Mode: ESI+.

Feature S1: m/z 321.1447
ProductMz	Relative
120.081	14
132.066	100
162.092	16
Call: Ion C16H21N2O5+, likely [M+H]+ of C16H20N2O5; structure open. Likely class: Carboxylic acids and derivatives. (p = 0.97). Elutes at 147 s.
Peak assignments: 162.092 C10H12NO+; 132.066 C5H10NO3+; 120.081 C8H10N+
Possible structures for C16H20N2O5 [M+H]+ (probability): CC(=O)NC(Cc1ccccc1)C(=O)N1CC(O)CC1C(=O)O (in silico) 0.23; something else 0.77

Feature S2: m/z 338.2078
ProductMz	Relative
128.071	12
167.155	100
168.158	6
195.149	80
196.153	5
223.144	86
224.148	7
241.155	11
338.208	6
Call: Ion C17H28N3O4+, likely [M+H]+ of C17H27N3O4; structure open. Likely class: Carboxylic acids and derivatives. (p = 0.89). Elutes at 148 s.
Peak assignments: 338.208 precursor; 241.155 C12H21N2O3+; 223.144 C12H19N2O2+; 195.149 C11H19N2O+; 167.155 C10H19N2+; 128.071 C6H10NO2+

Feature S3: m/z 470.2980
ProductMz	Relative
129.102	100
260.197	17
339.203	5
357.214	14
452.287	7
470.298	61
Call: The ion is C22H40N5O6+. (p = 0.91). Elutes at 151 s.
Peak assignments: 470.298 precursor; 452.287 C22H38N5O5+; 357.214 C16H29N4O5+; 339.203 C16H27N4O4+; 260.197 C12H26N3O3+; 129.102 C6H13N2O+

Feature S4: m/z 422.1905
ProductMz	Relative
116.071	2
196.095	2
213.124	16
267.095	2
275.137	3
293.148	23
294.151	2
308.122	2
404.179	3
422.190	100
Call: Ion C18H29N3NaO7+, likely [M+Na]+ of C18H29N3O7; structure open. (p = 0.99). Elutes at 154 s.
Peak assignments: 422.190 precursor; 404.179 C18H27N3NaO6+; 308.122 C12H19N3NaO5+; 293.148 C13H22N2NaO4+; 275.137 C13H20N2NaO3+; 267.095 C10H16N2NaO5+; 213.124 C10H17N2O3+; 196.095 C8H15NNaO3+; 116.071 C5H10NO2+

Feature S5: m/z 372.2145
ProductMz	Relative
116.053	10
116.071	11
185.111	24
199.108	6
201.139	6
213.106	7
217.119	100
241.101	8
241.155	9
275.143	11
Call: No confident match or formula. Elutes at 156 s.

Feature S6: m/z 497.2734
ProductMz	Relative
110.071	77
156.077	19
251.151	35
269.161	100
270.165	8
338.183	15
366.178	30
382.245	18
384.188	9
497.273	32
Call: Ion C22H37N6O7+, likely [M+H]+ of C22H36N6O7; structure open. Likely class: Polypeptides. (p = 0.99). Elutes at 157 s.
Peak assignments: 497.273 precursor; 384.188 C16H26N5O6+; 382.245 C18H32N5O4+; 366.178 C16H24N5O5+; 338.183 C15H24N5O4+; 269.161 C12H21N4O3+; 251.151 C12H19N4O2+; 156.077 C6H10N3O2+; 110.071 C5H8N3+

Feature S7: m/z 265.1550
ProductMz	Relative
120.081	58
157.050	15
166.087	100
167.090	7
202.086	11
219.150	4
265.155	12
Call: Ion C14H21N2O3+, likely [M+H]+ of C14H20N2O3; structure open. Likely class: Carboxylic acids and derivatives. (p = 0.98). Elutes at 161 s.
Peak assignments: 265.155 precursor; 219.150 C13H19N2O+; 202.086 C12H12NO2+; 166.087 C9H12NO2+; 120.081 C8H10N+
Possible structures for C14H20N2O3 [M+H]+ (probability): Valylphenylalanine, CC(C)C(N)C(=O)NC(Cc1ccccc1)C(=O)O 0.14; 2-(5-aminopentanoylamino)-3-phenylpropanoic acid, NCCCCC(=O)NC(Cc1ccccc1)C(=O)O 0.04; something else 0.82

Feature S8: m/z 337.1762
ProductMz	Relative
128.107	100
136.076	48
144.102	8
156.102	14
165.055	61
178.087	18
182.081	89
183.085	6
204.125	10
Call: Level 3: related to the [M+H]+ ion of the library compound, CCCCC(=O)NC(Cc1ccc(O)cc1)C(=O)O, with +C3H5NO (+71.0371 Da). So [M+H]+ of C17H24N2O5. The scaffold is a hypothesis. Elutes at 167 s.
Peak assignments: 182.081 C9H12NO3+; 178.087 C10H12NO2+; 165.055 C9H9O3+; 156.102 C8H14NO2+; 136.076 C8H10NO+; 128.107 C7H14NO+

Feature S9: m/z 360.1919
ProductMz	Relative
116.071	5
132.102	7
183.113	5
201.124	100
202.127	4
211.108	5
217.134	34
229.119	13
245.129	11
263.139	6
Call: Ion C19H26N3O4+, likely [M+H]+ of C19H25N3O4; structure open. Likely class: Polypeptides. (p = 0.95). Elutes at 168 s.
Peak assignments: 263.139 C14H19N2O3+; 245.129 C14H17N2O2+; 229.119 C10H17N2O4+; 217.134 C13H17N2O+; 211.108 C10H15N2O3+; 201.124 C9H17N2O3+; 183.113 C9H15N2O2+; 132.102 C6H14NO2+; 116.071 C5H10NO2+
Possible structures for C19H25N3O4 [M+H]+ (probability): Pro-Phe-Pro, O=C(NC(Cc1ccccc1)C(=O)N1CCCC1C(=O)O)C1CCCN1 0.46; Phe-Pro-Pro, NC(Cc1ccccc1)C(=O)N1CCCC1C(=O)N1CCCC1C(=O)O 0.19; something else 0.35

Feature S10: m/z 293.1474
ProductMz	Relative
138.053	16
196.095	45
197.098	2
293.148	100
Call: Ion C13H22N2NaO4+, likely [M+Na]+ of C13H22N2O4; structure open. (p = 0.99). Elutes at 169 s.
Peak assignments: 293.148 precursor; 196.095 C8H15NNaO3+; 138.053 C5H9NNaO2+
Possible structures for C13H22N2O4 [M+Na]+ (probability): CCC(C)C(NC(C)=O)C(=O)N1CCCC1C(=O)O (in silico) 0.06; CC(=O)NC(CC(C)C)C(=O)N1CCCC1C(=O)O 0.04; something else 0.90

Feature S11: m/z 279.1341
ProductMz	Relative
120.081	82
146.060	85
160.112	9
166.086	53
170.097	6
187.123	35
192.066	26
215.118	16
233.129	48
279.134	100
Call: The ion is C14H19N2O4+. (p = 1.00). Elutes at 169 s.
Peak assignments: 279.134 precursor; 233.129 C13H17N2O2+; 215.118 C13H15N2O+; 192.066 C10H10NO3+; 187.123 C12H15N2+; 170.097 C12H12N+; 166.086 C9H12NO2+; 160.112 C11H14N+; 146.060 C9H8NO+; 120.081 C8H10N+

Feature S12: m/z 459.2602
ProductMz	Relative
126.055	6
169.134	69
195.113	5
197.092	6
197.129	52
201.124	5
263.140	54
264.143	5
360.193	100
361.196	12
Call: Ion C24H35N4O5+, likely [M+H]+ of C24H34N4O5; structure open. (p = 0.97). Elutes at 175 s.
Peak assignments: 360.193 C19H26N3O4+; 263.140 C14H19N2O3+; 201.124 C9H17N2O3+; 197.129 C10H17N2O2+; 197.092 C9H13N2O3+; 195.113 C10H15N2O2+; 169.134 C9H17N2O+; 126.055 C6H8NO2+
Possible structures for C24H34N4O5 [M+H]+ (probability): CC(C)C(N)C(=O)N1CCCC1C(=O)N1CCCC1C(=O)NC(Cc1ccccc1)C(=O)O (in silico) 0.23; something else 0.77

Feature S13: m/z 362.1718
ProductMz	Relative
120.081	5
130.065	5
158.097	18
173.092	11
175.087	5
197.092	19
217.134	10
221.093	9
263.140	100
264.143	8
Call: Ion C18H24N3O5+, likely [M+H]+ of C18H23N3O5; structure open. (p = 0.98). Elutes at 175 s.
Peak assignments: 263.140 C14H19N2O3+; 221.093 C11H13N2O3+; 217.134 C13H17N2O+; 197.092 C9H13N2O3+; 175.087 C10H11N2O+; 173.092 C7H13N2O3+; 158.097 C11H12N+; 130.065 C9H8N+; 120.081 C8H10N+

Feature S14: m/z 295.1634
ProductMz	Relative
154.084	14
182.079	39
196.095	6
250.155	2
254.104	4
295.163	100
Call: Ion C13H24N2NaO4+, likely [M+Na]+ of C13H24N2O4; structure open. Likely class: Carboxylic acids and derivatives. (p = 0.95). Elutes at 177 s.
Peak assignments: 295.163 precursor; 196.095 C8H15NNaO3+; 182.079 C7H13NNaO3+; 154.084 C6H13NNaO2+

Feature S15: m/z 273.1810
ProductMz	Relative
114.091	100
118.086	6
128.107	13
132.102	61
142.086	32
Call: Ion C13H25N2O4+, likely [M+H]+ of C13H24N2O4; structure open. Likely class: Carboxylic acids and derivatives. (p = 1.00). Elutes at 178 s.
Peak assignments: 142.086 C7H12NO2+; 132.102 C6H14NO2+; 128.107 C7H14NO+; 118.086 C5H12NO2+; 114.091 C6H12NO+

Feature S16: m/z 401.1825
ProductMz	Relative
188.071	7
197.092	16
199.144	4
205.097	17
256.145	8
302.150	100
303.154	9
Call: Ion C20H25N4O5+, likely [M+H]+ of C20H24N4O5; structure open. Likely class: Carboxylic acids and derivatives. (p = 0.99). Elutes at 181 s.
Peak assignments: 302.150 C16H20N3O3+; 256.145 C15H18N3O+; 205.097 C11H13N2O2+; 199.144 C10H19N2O2+; 197.092 C9H13N2O3+; 188.071 C11H10NO2+

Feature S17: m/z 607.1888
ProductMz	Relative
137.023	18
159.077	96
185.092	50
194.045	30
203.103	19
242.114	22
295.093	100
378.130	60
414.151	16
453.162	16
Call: Ion C26H31N4O13+, likely [M+H]+ of C26H30N4O13; structure open. Likely class: Peptidomimetics. (p = 0.97). Elutes at 182 s.
Peak assignments: 414.151 C17H24N3O9+; 378.130 C17H20N3O7+; 295.093 C13H15N2O6+; 242.114 C10H16N3O4+; 203.103 C8H15N2O4+; 194.045 C9H8NO4+; 185.092 C8H13N2O3+; 159.077 C6H11N2O3+; 137.023 C7H5O3+
Possible structures for C26H30N4O13 [M+H]+ (probability): Bacillibactin C, CC(O)C(NC(=O)CNC(=O)c1cccc(O)c1O)C(=O)OC(C)C(NC(=O)CNC(=O)c1cccc(O)c1O)C(=O)O 0.44; something else 0.56

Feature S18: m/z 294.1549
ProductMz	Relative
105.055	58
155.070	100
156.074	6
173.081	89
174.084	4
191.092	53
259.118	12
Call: Ion C12H24NO7+, likely [M+NH4]+ of C12H20O7; structure open. (p = 1.00). Elutes at 185 s.
Peak assignments: 259.118 C12H19O6+; 191.092 C8H15O5+; 173.081 C8H13O4+; 155.070 C8H11O3+; 105.055 C4H9O3+
Possible structures for C12H20O7 [M+NH4]+ (probability): 3R-[3R-(3R-Hydroxybutyryloxy)-butyryloxy)buteric acid, CC(O)CC(=O)OC(C)CC(=O)OC(C)CC(=O)O 0.43; 2-[3-(4-hydroxybutanoyloxy)butanoyloxy]butanoic acid, CCC(OC(=O)CC(C)OC(=O)CCCO)C(=O)O 0.05; something else 0.52

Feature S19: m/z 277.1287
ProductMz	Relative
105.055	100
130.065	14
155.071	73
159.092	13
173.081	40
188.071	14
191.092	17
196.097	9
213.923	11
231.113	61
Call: Ion C12H21O7+, likely [M+H]+ of C12H20O7; structure open. (p = 0.94). Elutes at 186 s.
Peak assignments: 191.092 C8H15O5+; 173.081 C8H13O4+; 155.071 C8H11O3+; 105.055 C4H9O3+
Possible structures for C12H20O7 [M+H]+ (probability): 3R-[3R-(3R-Hydroxybutyryloxy)-butyryloxy)buteric acid, CC(O)CC(=O)OC(C)CC(=O)OC(C)CC(=O)O 0.46; something else 0.54

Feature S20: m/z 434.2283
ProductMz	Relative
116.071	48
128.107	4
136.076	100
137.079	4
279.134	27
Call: Ion C22H32N3O6+, likely [M+H]+ of C22H31N3O6; structure open. Likely class: Carboxylic acids and derivatives. (p = 0.98). Elutes at 190 s.
Peak assignments: 279.134 C14H19N2O4+; 136.076 C8H10NO+; 128.107 C7H14NO+; 116.071 C5H10NO2+

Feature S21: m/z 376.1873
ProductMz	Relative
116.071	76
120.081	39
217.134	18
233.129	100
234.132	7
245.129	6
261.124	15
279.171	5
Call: Ion C19H26N3O5+, likely [M+H]+ of C19H25N3O5; structure open. (p = 0.99). Elutes at 194 s.
Peak assignments: 279.171 C15H23N2O3+; 261.124 C14H17N2O3+; 245.129 C14H17N2O2+; 233.129 C13H17N2O2+; 217.134 C13H17N2O+; 120.081 C8H10N+; 116.071 C5H10NO2+

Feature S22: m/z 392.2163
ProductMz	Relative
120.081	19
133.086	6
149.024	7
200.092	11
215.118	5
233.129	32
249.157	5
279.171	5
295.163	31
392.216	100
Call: Ion C20H30N3O5+, likely [M+H]+ of C20H29N3O5; structure open. (p = 0.95). Elutes at 195 s.
Peak assignments: 392.216 precursor; 279.171 C15H23N2O3+; 233.129 C13H17N2O2+; 215.118 C13H15N2O+; 200.092 C9H14NO4+; 149.024 C8H5O3+; 120.081 C8H10N+

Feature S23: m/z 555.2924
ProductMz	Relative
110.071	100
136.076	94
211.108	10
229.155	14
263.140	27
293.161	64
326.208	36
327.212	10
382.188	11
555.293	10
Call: Ion C28H39N6O6+, likely [M+H]+ of C28H38N6O6; structure open. Likely class: Polypeptides. (p = 0.98). Elutes at 199 s.
Peak assignments: 555.293 precursor; 382.188 C20H24N5O3+; 326.208 C16H28N3O4+; 293.161 C14H21N4O3+; 263.140 C14H19N2O3+; 229.155 C11H21N2O3+; 211.108 C10H15N2O3+; 136.076 C8H10NO+; 110.071 C5H8N3+

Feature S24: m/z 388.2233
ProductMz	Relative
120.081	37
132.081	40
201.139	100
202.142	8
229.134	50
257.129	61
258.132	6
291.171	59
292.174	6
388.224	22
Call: Ion C21H30N3O4+, likely [M+H]+ of C21H29N3O4; structure open. Likely class: Carboxylic acids and derivatives. (p = 0.87). Elutes at 200 s.
Peak assignments: 388.224 precursor; 291.171 C16H23N2O3+; 257.129 C15H17N2O2+; 229.134 C14H17N2O+; 201.139 C13H17N2+; 132.081 C9H10N+; 120.081 C8H10N+

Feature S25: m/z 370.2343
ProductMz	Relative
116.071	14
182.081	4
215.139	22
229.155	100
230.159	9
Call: Ion C18H32N3O5+, likely [M+H]+ of C18H31N3O5; structure open. Likely class: Carboxylic acids and derivatives. (p = 0.99). Elutes at 201 s.
Peak assignments: 229.155 C11H21N2O3+; 215.139 C10H19N2O3+; 182.081 C9H12NO3+; 116.071 C5H10NO2+

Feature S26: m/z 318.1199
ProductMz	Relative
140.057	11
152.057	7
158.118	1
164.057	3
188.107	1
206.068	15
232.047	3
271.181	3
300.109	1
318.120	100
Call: Ion C14H16N5O4+, likely [M+H]+ of C14H15N5O4; structure open. (p = 0.86). Elutes at 207 s.
Peak assignments: 318.120 precursor; 300.109 C14H14N5O3+; 232.047 C9H6N5O3+; 206.068 C8H8N5O2+; 188.107 C12H14NO+; 164.057 C6H6N5O+; 152.057 C5H6N5O+

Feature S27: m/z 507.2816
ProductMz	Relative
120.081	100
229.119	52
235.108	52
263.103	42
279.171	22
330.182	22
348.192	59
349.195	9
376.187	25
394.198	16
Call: Ion C25H39N4O7+, likely [M+H]+ of C25H38N4O7; structure open. Likely class: Polypeptides. (p = 1.00). Elutes at 211 s.
Peak assignments: 394.198 C19H28N3O6+; 376.187 C19H26N3O5+; 348.192 C18H26N3O4+; 330.182 C18H24N3O3+; 279.171 C15H23N2O3+; 263.103 C13H15N2O4+; 235.108 C12H15N2O3+; 229.119 C10H17N2O4+; 120.081 C8H10N+

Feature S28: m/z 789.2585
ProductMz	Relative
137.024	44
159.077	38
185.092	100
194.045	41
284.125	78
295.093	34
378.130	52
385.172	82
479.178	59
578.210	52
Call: Not annotated. Elutes at 215 s.

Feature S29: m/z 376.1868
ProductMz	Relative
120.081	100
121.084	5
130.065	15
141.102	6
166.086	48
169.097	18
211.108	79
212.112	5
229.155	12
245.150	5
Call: The ion is C19H26N3O5+. (p = 1.00). Elutes at 218 s.
Peak assignments: 245.150 C11H21N2O4+; 229.155 C11H21N2O3+; 211.108 C10H15N2O3+; 169.097 C8H13N2O2+; 166.086 C9H12NO2+; 141.102 C7H13N2O+; 130.065 C9H8N+; 120.081 C8H10N+

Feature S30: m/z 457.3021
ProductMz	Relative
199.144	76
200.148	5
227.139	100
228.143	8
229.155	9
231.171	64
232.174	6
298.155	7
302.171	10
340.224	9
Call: Ion C22H41N4O6+, likely [M+H]+ of C22H40N4O6; structure open. Likely class: Carboxylic acids and derivatives. (p = 0.99). Elutes at 229 s.
Peak assignments: 340.224 C17H30N3O4+; 302.171 C13H24N3O5+; 231.171 C11H23N2O3+; 229.155 C11H21N2O3+; 227.139 C11H19N2O3+; 199.144 C10H19N2O2+

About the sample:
Source: Bacillus sp. OK061
MS platform: Q Exactive
Extract: methanol-water (1:1)
Medium: R2A
Method: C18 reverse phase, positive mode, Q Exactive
Material: culture supernatant
Strain: Bacillus sp. OK061
Dataset: Populus trees 153 microbial isolates
MassIVE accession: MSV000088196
